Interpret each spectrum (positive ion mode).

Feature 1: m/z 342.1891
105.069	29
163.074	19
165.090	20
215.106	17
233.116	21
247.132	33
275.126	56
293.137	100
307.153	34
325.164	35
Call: Composition C17H28NO6+; not identified further. Estimated probability 1.00. RT = 417 s.
Peak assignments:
325.164 C17H25O6+ (loss of NH3)
307.153 C17H23O5+ (loss of H2O + NH3)
293.137 C16H21O5+ (loss of CH7NO)
275.126 C16H19O4+ (loss of CH9NO2)
247.132 C15H19O3+ (loss of C2H9NO3)
233.116 C14H17O3+ (loss of C3H11NO3)
215.106 C14H15O2+ (loss of C3H13NO4)
165.090 C10H13O2+ (loss of C7H15NO4)
163.074 C10H11O2+ (loss of C7H17NO4)
105.069 C8H9+

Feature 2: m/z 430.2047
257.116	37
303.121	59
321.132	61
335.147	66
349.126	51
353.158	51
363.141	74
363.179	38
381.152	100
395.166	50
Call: Composition C20H32NO9+; not identified further. Estimated probability 0.98. RT = 417 s.
Peak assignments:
381.152 C19H25O8+ (loss of CH7NO)
363.141 C19H23O7+ (loss of CH9NO2)
353.158 C18H25O7+ (loss of C2H7NO2)
349.126 C18H21O7+ (loss of C2H11NO2)
335.147 C18H23O6+ (loss of C2H9NO3)
321.132 C17H21O6+ (loss of C3H11NO3)
303.121 C17H19O5+ (loss of C3H13NO4)

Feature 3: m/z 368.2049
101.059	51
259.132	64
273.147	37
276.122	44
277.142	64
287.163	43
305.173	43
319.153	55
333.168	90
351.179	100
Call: Composition C19H30NO6+; not identified further. Estimated probability 1.00. RT = 417 s.
Peak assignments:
351.179 C19H27O6+ (loss of NH3)
333.168 C19H25O5+ (loss of H2O + NH3)
319.153 C18H23O5+ (loss of CH7NO)
305.173 C18H25O4+ (loss of CH5NO2)
287.163 C18H23O3+ (loss of CH7NO3)
277.142 C16H21O4+ (loss of C3H9NO2)
273.147 C17H21O3+ (loss of C2H9NO3)
259.132 C16H19O3+ (loss of C3H11NO3)
101.059 C5H9O2+

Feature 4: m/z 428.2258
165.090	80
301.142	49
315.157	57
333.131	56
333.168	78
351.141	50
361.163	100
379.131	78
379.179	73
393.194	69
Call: C21H34NO8+; most likely C21H30O8 as [M+NH4]+. No structure assigned. Estimated probability 0.96. RT = 426 s.
Peak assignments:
361.163 C20H25O6+ (loss of CH9NO2)
351.141 C18H23O7+ (loss of C3H11NO)
333.168 C19H25O5+ (loss of C2H9NO3)
333.131 C18H21O6+ (loss of C3H13NO2)
315.157 C19H23O4+ (loss of C2H11NO4)
301.142 C18H21O4+ (loss of C3H13NO4)
165.090 C10H13O2+

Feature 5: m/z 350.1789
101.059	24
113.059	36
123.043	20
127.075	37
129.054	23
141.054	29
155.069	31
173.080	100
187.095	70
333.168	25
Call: C15H28NO8+; most likely C15H24O8 as [M+NH4]+. No structure assigned. Estimated probability 0.97. RT = 433 s.
Peak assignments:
187.095 C9H15O4+ (loss of C6H13NO4)
173.080 C8H13O4+ (loss of C7H15NO4)
155.069 C8H11O3+ (loss of C7H17NO5)
141.054 C7H9O3+
129.054 C6H9O3+
127.075 C7H11O2+
123.043 C7H7O2+
113.059 C6H9O2+
101.059 C5H9O2+

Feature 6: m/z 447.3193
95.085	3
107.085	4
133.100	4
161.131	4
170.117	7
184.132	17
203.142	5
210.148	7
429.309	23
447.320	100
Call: Composition C26H43N2O4+; not identified further. Estimated probability 1.00. RT = 435 s.
Peak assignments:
447.320 C26H43N2O4+ (precursor)
429.309 C26H41N2O3+ (loss of H2O)
210.148 C12H20NO2+
203.142 C14H19O+
184.132 C10H18NO2+
170.117 C9H16NO2+
161.131 C12H17+
133.100 C10H13+
107.085 C8H11+
95.085 C7H11+

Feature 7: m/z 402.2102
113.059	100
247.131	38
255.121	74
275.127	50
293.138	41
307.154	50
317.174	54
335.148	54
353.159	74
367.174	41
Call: C19H32NO8+; most likely C19H28O8 as [M+NH4]+. No structure assigned. Estimated probability 0.96. RT = 439 s.
Peak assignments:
367.174 C19H27O7+ (loss of H2O + NH3)
275.127 C16H19O4+ (loss of C3H13NO4)
255.121 C13H19O5+ (loss of C6H13NO3)
113.059 C6H9O2+

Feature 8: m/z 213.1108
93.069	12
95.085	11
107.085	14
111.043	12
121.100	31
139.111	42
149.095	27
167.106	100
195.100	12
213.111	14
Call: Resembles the [M+H]+ spectrum of a known compound (CC(C(=O)O)=C1CCC2(C)CCC(O)C(C)C2C1=O, m/z 267.1591); the precursor differs by -C4H6. That gives C11H16O4 ([M+H]+). Treat the relationship as a lead only. RT = 449 s.
Peak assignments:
213.111 C11H17O4+ (precursor)
195.100 C11H15O3+ (loss of H2O)
167.106 C10H15O2+ (loss of CH2O2)
149.095 C10H13O+ (loss of CH2O2 + H2O)
139.111 C9H15O+ (loss of C2H2O3)
121.100 C9H13+ (loss of C2H4O4)
107.085 C8H11+ (loss of C3H6O4)
95.085 C7H11+ (loss of C4H6O4)
93.069 C7H9+ (loss of C4H8O4)

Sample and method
Source given for the study: environmental samples
Method: laboratory 30
Extract: PPL solid-phase extraction
Material: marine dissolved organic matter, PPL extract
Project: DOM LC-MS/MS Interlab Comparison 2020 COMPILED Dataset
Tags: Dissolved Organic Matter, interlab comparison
